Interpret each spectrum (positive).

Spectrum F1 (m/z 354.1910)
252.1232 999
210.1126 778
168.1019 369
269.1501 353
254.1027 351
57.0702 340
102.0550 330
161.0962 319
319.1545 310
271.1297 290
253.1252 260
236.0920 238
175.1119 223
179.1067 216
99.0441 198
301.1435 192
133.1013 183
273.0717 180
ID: The ion is C18H28NO6+. Eluted at 4.3 min.
Peak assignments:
  319.1545 C18H23O5+ (loss of H2O + NH3)
  301.1435 C18H21O4+ (loss of 2 H2O + NH3)
  254.1027 C12H16NO5+
  252.1232 C13H18NO4+
  236.0920 C12H14NO4+
  210.1126 C11H16NO3+
  179.1067 C11H15O2+
  175.1119 C12H15O+
  168.1019 C9H14NO2+
  161.0962 C11H13O+
  133.1013 C10H13+
  99.0441 C5H7O2+
  57.0702 C4H9+

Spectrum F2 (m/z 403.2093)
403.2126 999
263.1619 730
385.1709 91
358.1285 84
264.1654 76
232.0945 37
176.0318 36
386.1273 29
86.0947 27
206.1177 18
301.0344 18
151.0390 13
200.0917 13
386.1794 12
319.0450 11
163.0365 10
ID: No annotation. Eluted at 4.0 min.

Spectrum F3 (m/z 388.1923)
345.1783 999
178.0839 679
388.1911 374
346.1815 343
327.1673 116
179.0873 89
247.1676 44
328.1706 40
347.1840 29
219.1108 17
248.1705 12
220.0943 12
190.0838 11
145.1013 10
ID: No annotation. Eluted at 4.7 min.

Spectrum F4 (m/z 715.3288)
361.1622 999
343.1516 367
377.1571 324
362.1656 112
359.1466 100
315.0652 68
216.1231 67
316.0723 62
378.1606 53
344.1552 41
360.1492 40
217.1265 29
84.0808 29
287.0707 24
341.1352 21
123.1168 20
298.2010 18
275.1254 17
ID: Not annotated. Eluted at 3.7 min.

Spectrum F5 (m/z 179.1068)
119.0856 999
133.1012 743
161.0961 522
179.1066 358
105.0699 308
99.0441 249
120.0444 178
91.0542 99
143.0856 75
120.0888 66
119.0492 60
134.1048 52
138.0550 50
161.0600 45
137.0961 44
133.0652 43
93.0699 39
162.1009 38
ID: The ion is C11H15O2+. Eluted at 3.7 min.
Peak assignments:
  179.1066 C11H15O2+ precursor
  161.0961 C11H13O+ (loss of H2O)
  143.0856 C11H11+ (loss of 2 H2O)
  137.0961 C9H13O+ (loss of C2H2O)
  133.1012 C10H13+ (loss of CH2O2)
  133.0652 C9H9O+ (loss of C2H6O)
  119.0856 C9H11+ (loss of C2H4O2)
  119.0492 C8H7O+ (loss of C3H8O)
  105.0699 C8H9+ (loss of C3H6O2)
  99.0441 C5H7O2+ (loss of C6H8)
  91.0542 C7H7+ (loss of C4H8O2)

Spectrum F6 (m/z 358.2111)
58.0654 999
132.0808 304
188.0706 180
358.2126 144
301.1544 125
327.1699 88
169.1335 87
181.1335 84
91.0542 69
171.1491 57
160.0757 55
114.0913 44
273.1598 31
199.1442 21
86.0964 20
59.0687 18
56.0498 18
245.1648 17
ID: Tentative composition C20H28N3O3+. Eluted at 4.6 min.
Peak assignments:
  358.2126 C20H28N3O3+ precursor
  327.1699 C19H23N2O3+ (loss of CH5N)
  301.1544 C17H21N2O3+ (loss of C3H7N)
  188.0706 C11H10NO2+
  181.1335 C10H17N2O+
  171.1491 C9H19N2O+
  169.1335 C9H17N2O+
  160.0757 C10H10NO+
  132.0808 C9H10N+
  114.0913 C6H12NO+
  91.0542 C7H7+
  58.0654 C3H8N+

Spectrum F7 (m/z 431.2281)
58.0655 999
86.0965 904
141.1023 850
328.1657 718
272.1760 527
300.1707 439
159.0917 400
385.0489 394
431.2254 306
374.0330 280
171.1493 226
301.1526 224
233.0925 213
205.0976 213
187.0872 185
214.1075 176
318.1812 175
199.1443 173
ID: Likely formula C22H30N4O5 ([M+H]+, ion C22H31N4O5+). Class: Carboxylic acids and derivatives. Eluted at 3.8 min.
Peak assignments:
  431.2254 C22H31N4O5+ precursor
  328.1657 C18H22N3O3+
  318.1812 C17H24N3O3+
  300.1707 C17H22N3O2+
  272.1760 C16H22N3O+
  233.0925 C12H13N2O3+
  214.1075 C10H16NO4+
  205.0976 C11H13N2O2+
  199.1443 C10H19N2O2+
  187.0872 C11H11N2O+
  171.1493 C9H19N2O+
  159.0917 C10H11N2+
  141.1023 C7H13N2O+
  86.0965 C5H12N+
  58.0655 C3H8N+
Candidates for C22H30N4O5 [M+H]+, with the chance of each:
  CC(C)CC1NC(=O)C(C)N(C)C(=O)CNC(=O)C(=Cc2ccc(O)cc2)N(C)C1=O (in silico) (0.13)
  none of these (0.87)

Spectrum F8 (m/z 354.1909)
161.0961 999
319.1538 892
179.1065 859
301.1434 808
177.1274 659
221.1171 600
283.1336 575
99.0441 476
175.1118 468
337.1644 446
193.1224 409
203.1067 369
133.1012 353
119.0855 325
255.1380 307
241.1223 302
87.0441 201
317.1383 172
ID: The ion is C18H28NO6+. Eluted at 3.6 min.
Peak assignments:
  337.1644 C18H25O6+ (loss of NH3)
  319.1538 C18H23O5+ (loss of H2O + NH3)
  301.1434 C18H21O4+ (loss of 2 H2O + NH3)
  283.1336 C18H19O3+ (loss of H9NO3)
  255.1380 C17H19O2+ (loss of CH9NO4)
  241.1223 C16H17O2+
  221.1171 C13H17O3+
  203.1067 C13H15O2+
  193.1224 C12H17O2+
  179.1065 C11H15O2+
  177.1274 C12H17O+
  175.1118 C12H15O+
  161.0961 C11H13O+
  133.1012 C10H13+
  119.0855 C9H11+
  99.0441 C5H7O2+
  87.0441 C4H7O2+

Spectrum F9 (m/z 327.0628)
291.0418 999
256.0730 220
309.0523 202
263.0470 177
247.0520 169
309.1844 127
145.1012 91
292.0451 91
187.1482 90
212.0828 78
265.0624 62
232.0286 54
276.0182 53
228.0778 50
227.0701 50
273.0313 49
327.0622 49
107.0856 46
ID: Likely formula C15H15ClO6 ([M+H]+, ion C15H16ClO6+). Eluted at 4.3 min.
Peak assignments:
  327.0622 C15H16ClO6+ precursor
  309.0523 C15H14ClO5+ (loss of H2O)
  291.0418 C15H12ClO4+ (loss of 2 H2O)
  273.0313 C15H10ClO3+ (loss of 3 H2O)
  265.0624 C14H14ClO3+ (loss of CH2O3)
  263.0470 C14H12ClO3+ (loss of CH2O2 + H2O)
  256.0730 C15H12O4+•
  247.0520 C14H12ClO2+ (loss of CH4O4)
  227.0701 C14H11O3+ (loss of CH5ClO3)
  145.1012 C11H13+
  107.0856 C8H11+

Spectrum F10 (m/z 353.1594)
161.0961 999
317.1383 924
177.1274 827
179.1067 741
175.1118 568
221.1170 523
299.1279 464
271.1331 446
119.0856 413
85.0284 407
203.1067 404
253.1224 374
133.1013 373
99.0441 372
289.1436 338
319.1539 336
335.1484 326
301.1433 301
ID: The ion is C18H25O7+. Eluted at 3.7 min.
Peak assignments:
  335.1484 C18H23O6+ (loss of H2O)
  317.1383 C18H21O5+ (loss of 2 H2O)
  299.1279 C18H19O4+ (loss of 3 H2O)
  289.1436 C17H21O4+ (loss of CH2O2 + H2O)
  271.1331 C17H19O3+ (loss of CH6O4)
  253.1224 C17H17O2+
  221.1170 C13H17O3+
  203.1067 C13H15O2+
  179.1067 C11H15O2+
  177.1274 C12H17O+
  175.1118 C12H15O+
  161.0961 C11H13O+
  133.1013 C10H13+
  119.0856 C9H11+
  99.0441 C5H7O2+
  85.0284 C4H5O2+

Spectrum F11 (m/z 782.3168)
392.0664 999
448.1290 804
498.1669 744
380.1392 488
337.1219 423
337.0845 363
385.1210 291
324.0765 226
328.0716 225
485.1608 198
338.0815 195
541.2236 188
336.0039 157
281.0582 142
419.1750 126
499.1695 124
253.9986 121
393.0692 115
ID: Unassigned. Eluted at 4.4 min.

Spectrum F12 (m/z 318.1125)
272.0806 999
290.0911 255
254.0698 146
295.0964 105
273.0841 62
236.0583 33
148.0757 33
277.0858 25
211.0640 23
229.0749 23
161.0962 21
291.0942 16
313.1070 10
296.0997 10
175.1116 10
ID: Unknown. Eluted at 3.9 min.

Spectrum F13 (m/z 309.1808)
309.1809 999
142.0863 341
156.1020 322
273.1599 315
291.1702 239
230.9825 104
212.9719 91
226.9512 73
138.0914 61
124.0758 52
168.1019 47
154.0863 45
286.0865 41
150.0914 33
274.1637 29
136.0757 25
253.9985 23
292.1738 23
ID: Tentative composition C16H25N2O4+. Eluted at 4.6 min.
Peak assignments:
  309.1809 C16H25N2O4+ precursor
  291.1702 C16H23N2O3+ (loss of H2O)
  273.1599 C16H21N2O2+ (loss of 2 H2O)
  168.1019 C9H14NO2+
  156.1020 C8H14NO2+
  154.0863 C8H12NO2+
  150.0914 C9H12NO+
  142.0863 C7H12NO2+
  138.0914 C8H12NO+
  136.0757 C8H10NO+
  124.0758 C7H10NO+

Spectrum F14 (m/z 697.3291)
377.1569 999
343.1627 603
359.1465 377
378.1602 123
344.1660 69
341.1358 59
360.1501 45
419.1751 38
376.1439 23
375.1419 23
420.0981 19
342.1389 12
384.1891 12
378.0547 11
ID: No confident match or formula. Eluted at 3.7 min.

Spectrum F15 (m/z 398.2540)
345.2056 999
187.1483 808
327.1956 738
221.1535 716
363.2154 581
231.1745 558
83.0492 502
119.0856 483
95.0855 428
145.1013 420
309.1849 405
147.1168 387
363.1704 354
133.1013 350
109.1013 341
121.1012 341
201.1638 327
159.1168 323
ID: The ion is C21H36NO6+. Eluted at 4.8 min.
Peak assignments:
  345.2056 C21H29O4+ (loss of 2 H2O + NH3)
  327.1956 C21H27O3+ (loss of H9NO3)
  309.1849 C21H25O2+ (loss of H11NO4)
  231.1745 C16H23O+
  221.1535 C14H21O2+
  201.1638 C15H21+
  187.1483 C14H19+
  159.1168 C12H15+
  147.1168 C11H15+
  145.1013 C11H13+
  133.1013 C10H13+
  121.1012 C9H13+
  119.0856 C9H11+
  109.1013 C8H13+
  95.0855 C7H11+
  83.0492 C5H7O+

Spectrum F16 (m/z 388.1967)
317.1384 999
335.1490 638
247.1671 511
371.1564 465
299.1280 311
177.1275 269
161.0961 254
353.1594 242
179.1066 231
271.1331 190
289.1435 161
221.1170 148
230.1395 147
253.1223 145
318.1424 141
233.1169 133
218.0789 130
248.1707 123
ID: Likely formula C18H26O8 ([M+NH4]+, ion C18H30NO8+). Eluted at 3.7 min.
Peak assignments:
  353.1594 C18H25O7+ (loss of H2O + NH3)
  335.1490 C18H23O6+ (loss of 2 H2O + NH3)
  317.1384 C18H21O5+ (loss of H9NO3)
  299.1280 C18H19O4+ (loss of H11NO4)
  289.1435 C17H21O4+ (loss of CH9NO4)
  271.1331 C17H19O3+
  253.1223 C17H17O2+
  230.1395 C11H20NO4+
  221.1170 C13H17O3+
  179.1066 C11H15O2+
  177.1275 C12H17O+
  161.0961 C11H13O+

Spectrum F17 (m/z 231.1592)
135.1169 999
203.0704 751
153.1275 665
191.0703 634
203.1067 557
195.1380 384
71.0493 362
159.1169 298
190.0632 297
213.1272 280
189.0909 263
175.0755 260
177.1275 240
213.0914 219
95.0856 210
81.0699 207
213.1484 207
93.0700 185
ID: The ion is C12H23O4+. Eluted at 3.7 min.
Peak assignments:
  213.1484 C12H21O3+ (loss of H2O)
  195.1380 C12H19O2+ (loss of 2 H2O)
  177.1275 C12H17O+ (loss of 3 H2O)
  159.1169 C12H15+ (loss of H8O4)
  153.1275 C10H17O+ (loss of C2H6O3)
  135.1169 C10H15+ (loss of C2H8O4)
  95.0856 C7H11+
  93.0700 C7H9+
  81.0699 C6H9+
  71.0493 C4H7O+

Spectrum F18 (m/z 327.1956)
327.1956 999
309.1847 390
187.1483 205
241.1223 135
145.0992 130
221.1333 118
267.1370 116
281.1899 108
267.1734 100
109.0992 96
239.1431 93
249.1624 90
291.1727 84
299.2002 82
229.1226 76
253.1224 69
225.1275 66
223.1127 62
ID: The ion is C21H27O3+. Class: Prenol lipids. Eluted at 3.8 min.
Peak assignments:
  327.1956 C21H27O3+ precursor
  309.1847 C21H25O2+ (loss of H2O)
  299.2002 C20H27O2+ (loss of CO)
  281.1899 C20H25O+ (loss of CH2O2)
  253.1224 C17H17O2+ (loss of C4H10O)
  241.1223 C16H17O2+ (loss of C5H10O)
  239.1431 C17H19O+ (loss of C4H8O2)
  229.1226 C15H17O2+ (loss of C6H10O)
  225.1275 C16H17O+
  223.1127 C16H15O+
  221.1333 C17H17+
  187.1483 C14H19+

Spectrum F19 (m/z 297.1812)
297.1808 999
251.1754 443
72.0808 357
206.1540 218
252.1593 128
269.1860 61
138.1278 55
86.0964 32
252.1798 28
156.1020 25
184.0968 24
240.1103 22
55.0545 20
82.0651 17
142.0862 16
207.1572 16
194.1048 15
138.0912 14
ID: The ion is C15H25N2O4+. Eluted at 4.0 min.
Peak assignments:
  297.1808 C15H25N2O4+ precursor
  269.1860 C14H25N2O3+ (loss of CO)
  252.1593 C14H22NO3+ (loss of CH3NO)
  251.1754 C14H23N2O2+ (loss of CH2O2)
  206.1540 C13H20NO+ (loss of C2H5NO3)
  184.0968 C9H14NO3+
  156.1020 C8H14NO2+
  138.1278 C9H16N+
  86.0964 C5H12N+
  72.0808 C4H10N+
  55.0545 C4H7+

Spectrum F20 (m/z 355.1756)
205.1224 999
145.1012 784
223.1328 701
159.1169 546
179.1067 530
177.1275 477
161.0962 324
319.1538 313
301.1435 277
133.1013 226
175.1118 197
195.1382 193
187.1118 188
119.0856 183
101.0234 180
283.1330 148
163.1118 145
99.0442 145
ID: Likely formula C18H26O7 ([M+H]+, ion C18H27O7+). Eluted at 4.1 min.
Peak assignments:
  319.1538 C18H23O5+ (loss of 2 H2O)
  301.1435 C18H21O4+ (loss of 3 H2O)
  283.1330 C18H19O3+ (loss of H8O4)
  223.1328 C13H19O3+
  205.1224 C13H17O2+
  195.1382 C12H19O2+
  187.1118 C13H15O+
  179.1067 C11H15O2+
  177.1275 C12H17O+
  175.1118 C12H15O+
  163.1118 C11H15O+
  161.0962 C11H13O+
  159.1169 C12H15+
  145.1012 C11H13+
  133.1013 C10H13+
  119.0856 C9H11+
  101.0234 C4H5O3+
  99.0442 C5H7O2+

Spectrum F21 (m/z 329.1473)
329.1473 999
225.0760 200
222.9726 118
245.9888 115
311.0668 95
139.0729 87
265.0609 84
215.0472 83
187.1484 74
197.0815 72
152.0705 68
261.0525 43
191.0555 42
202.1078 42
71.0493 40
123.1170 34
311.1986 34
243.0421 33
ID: The ion is C16H22N2NaO4+. Another ion of the same compound would help confirm this. Eluted at 3.2 min.
Peak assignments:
  329.1473 C16H22N2NaO4+ precursor
  225.0760 C12H12NNaO2+•
  202.1078 C9H16NO4+
  197.0815 C10H13O4+
  191.0555 C8H10NNaO3+•
  187.1484 C14H19+
  152.0705 C8H10NO2+
  139.0729 C6H12NaO2+
  123.1170 C9H15+
  71.0493 C4H7O+

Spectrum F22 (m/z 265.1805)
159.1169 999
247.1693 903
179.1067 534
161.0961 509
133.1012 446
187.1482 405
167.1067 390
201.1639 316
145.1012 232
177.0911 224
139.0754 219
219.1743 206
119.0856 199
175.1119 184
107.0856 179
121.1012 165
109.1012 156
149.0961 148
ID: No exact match. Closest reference: 9a-hydroxy-3,4a,5-trimethyl-5,6,7,8,8a,9-hexahydro-4H-benzo[f][1]benzofuran-2-one, CC1=C2CC3(C)C(C)CCCC3CC2(O)OC1=O ([M+H]+ 251.1642), shifted by +14.0157 (+CH2). (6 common, 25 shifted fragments) Likely C16H24O3, observed as [M+H]+. The formula is firmer than the structure. Eluted at 4.1 min.
Peak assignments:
  247.1693 C16H23O2+ (loss of H2O)
  219.1743 C15H23O+ (loss of CH2O2)
  201.1639 C15H21+ (loss of CH2O2 + H2O)
  187.1482 C14H19+ (loss of C2H6O3)
  179.1067 C11H15O2+ (loss of C5H10O)
  177.0911 C11H13O2+ (loss of C5H12O)
  161.0961 C11H13O+
  159.1169 C12H15+
  149.0961 C10H13O+
  145.1012 C11H13+
  133.1012 C10H13+
  121.1012 C9H13+
  119.0856 C9H11+
  109.1012 C8H13+
  107.0856 C8H11+

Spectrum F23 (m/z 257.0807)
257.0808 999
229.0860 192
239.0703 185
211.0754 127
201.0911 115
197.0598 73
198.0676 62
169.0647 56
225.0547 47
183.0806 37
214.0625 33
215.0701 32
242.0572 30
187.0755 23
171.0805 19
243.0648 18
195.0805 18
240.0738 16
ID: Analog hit: Altenuene | COc1cc(O)c2c(c1)C1=CC(O)C(O)CC1(C)OC2=O | [M+H-H2O]+ | delta -18.0106 | -H2O. 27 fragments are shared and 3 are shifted. That gives C15H13O4+. The link is tentative. Eluted at 3.9 min.
Peak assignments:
  257.0808 C15H13O4+ precursor
  242.0572 C14H10O4+•
  239.0703 C15H11O3+ (loss of H2O)
  229.0860 C14H13O3+ (loss of CO)
  225.0547 C14H9O3+ (loss of CH4O)
  215.0701 C13H11O3+ (loss of C2H2O)
  214.0625 C13H10O3+•
  211.0754 C14H11O2+ (loss of CH2O2)
  201.0911 C13H13O2+ (loss of C2O2)
  198.0676 C13H10O2+•
  197.0598 C13H9O2+ (loss of C2H4O2)
  195.0805 C14H11O+ (loss of CH2O3)
  187.0755 C12H11O2+ (loss of C3H2O2)
  183.0806 C13H11O+ (loss of C2H2O3)
  171.0805 C12H11O+ (loss of C3H2O3)
  169.0647 C12H9O+ (loss of C3H4O3)

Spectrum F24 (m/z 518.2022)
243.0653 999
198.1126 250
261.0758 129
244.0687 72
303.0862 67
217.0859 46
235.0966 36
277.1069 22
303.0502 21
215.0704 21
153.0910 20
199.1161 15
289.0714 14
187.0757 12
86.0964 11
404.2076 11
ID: Level 4: C26H32NO10+. Eluted at 4.2 min.
Peak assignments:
  303.0862 C16H15O6+
  261.0758 C14H13O5+
  243.0653 C14H11O4+
  217.0859 C13H13O3+
  198.1126 C10H16NO3+

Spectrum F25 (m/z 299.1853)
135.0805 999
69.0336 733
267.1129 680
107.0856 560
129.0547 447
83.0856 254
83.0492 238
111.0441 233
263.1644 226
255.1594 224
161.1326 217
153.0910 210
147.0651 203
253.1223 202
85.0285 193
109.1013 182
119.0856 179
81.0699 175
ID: The ion is C16H27O5+. Eluted at 3.4 min.
Peak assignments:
  263.1644 C16H23O3+ (loss of 2 H2O)
  255.1594 C14H23O4+ (loss of C2H4O)
  161.1326 C12H17+
  153.0910 C9H13O2+
  147.0651 C6H11O4+
  135.0805 C9H11O+
  129.0547 C6H9O3+
  119.0856 C9H11+
  111.0441 C6H7O2+
  109.1013 C8H13+
  107.0856 C8H11+
  85.0285 C4H5O2+
  83.0856 C6H11+
  83.0492 C5H7O+
  81.0699 C6H9+
  69.0336 C4H5O+
Candidates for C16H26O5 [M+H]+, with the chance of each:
  Artemether, COC1OC2OC3(C)CCC4C(C)CCC(C1C)C24OO3 (0.06)
  CCC(C)C1OC2(C=CC1C)CC(O)CC(CC(=O)O)O2 (0.04)
  none of these (0.90)

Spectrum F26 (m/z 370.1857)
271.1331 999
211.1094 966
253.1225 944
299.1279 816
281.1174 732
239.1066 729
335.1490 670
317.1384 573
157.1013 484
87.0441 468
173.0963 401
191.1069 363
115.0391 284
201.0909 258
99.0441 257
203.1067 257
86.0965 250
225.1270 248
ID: The ion is C18H28NO7+. Eluted at 3.8 min.
Peak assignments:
  335.1490 C18H23O6+ (loss of H2O + NH3)
  317.1384 C18H21O5+ (loss of 2 H2O + NH3)
  299.1279 C18H19O4+ (loss of H9NO3)
  281.1174 C18H17O3+ (loss of H11NO4)
  271.1331 C17H19O3+ (loss of CH9NO4)
  253.1225 C17H17O2+
  239.1066 C16H15O2+
  225.1270 C16H17O+
  203.1067 C13H15O2+
  201.0909 C13H13O2+
  191.1069 C12H15O2+
  173.0963 C12H13O+
  157.1013 C12H13+
  115.0391 C5H7O3+
  99.0441 C5H7O2+
  87.0441 C4H7O2+

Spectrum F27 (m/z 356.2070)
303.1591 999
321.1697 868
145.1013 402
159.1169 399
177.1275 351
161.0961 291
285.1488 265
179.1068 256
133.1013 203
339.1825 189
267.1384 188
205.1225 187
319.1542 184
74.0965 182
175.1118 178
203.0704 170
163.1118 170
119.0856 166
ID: The ion is C18H30NO6+. Eluted at 4.3 min.
Peak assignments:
  321.1697 C18H25O5+ (loss of H2O + NH3)
  303.1591 C18H23O4+ (loss of 2 H2O + NH3)
  285.1488 C18H21O3+ (loss of H9NO3)
  267.1384 C18H19O2+ (loss of H11NO4)
  205.1225 C13H17O2+
  179.1068 C11H15O2+
  177.1275 C12H17O+
  175.1118 C12H15O+
  163.1118 C11H15O+
  161.0961 C11H13O+
  159.1169 C12H15+
  145.1013 C11H13+
  133.1013 C10H13+
  119.0856 C9H11+

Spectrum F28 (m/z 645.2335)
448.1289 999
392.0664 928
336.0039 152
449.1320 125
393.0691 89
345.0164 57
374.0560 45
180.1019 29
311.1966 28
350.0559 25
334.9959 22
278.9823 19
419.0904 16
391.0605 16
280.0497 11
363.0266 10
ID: Unassigned. Eluted at 4.5 min.

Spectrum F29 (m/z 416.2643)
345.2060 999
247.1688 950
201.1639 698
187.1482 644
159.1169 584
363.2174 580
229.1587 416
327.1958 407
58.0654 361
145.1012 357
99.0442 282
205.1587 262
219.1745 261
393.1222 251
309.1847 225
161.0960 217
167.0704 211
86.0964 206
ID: The ion is C21H38NO7+. Eluted at 3.7 min.
Peak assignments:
  363.2174 C21H31O5+ (loss of 2 H2O + NH3)
  345.2060 C21H29O4+ (loss of H9NO3)
  327.1958 C21H27O3+ (loss of H11NO4)
  219.1745 C15H23O+
  205.1587 C14H21O+
  201.1639 C15H21+
  187.1482 C14H19+
  167.0704 C9H11O3+
  161.0960 C11H13O+
  159.1169 C12H15+
  145.1012 C11H13+
  99.0442 C5H7O2+

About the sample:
Organism or sample type: Alternaria
Instrument: Q Exactive
Sample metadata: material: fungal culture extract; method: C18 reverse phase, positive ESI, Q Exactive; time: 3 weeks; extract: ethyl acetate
Data set: Chemical and Genetic Fungal Diversity
